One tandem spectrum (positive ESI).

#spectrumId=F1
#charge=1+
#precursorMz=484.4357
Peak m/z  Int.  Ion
484.4356  100  C29H58NO4+ (precursor)
283.2628  43  C18H35O2+
340.3210  41  C21H42NO2+ (C8H16O2 lost)
102.0916  35  C5H12NO+
73.0290  25  C3H5O2+
85.0653  14  C5H9O+
81.0706  10  C6H9+
62.0607  10  C2H8NO+
59.0497  6  C3H7O+
84.0811  5  C5H10N+
57.0706  5  C4H9+
123.1163  4  C9H15+
71.0860  3  C5H11+
129.0908  3  C7H13O2+
304.1558  3
68.9624  2
72.0064  2
$$$$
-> The ion is best explained as C29H58NO4+. RT 415 s.

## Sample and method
Mass spectrometer: Q Exactive
Run type: blank
Method: polar C18, positive mode, Q Exactive
Title: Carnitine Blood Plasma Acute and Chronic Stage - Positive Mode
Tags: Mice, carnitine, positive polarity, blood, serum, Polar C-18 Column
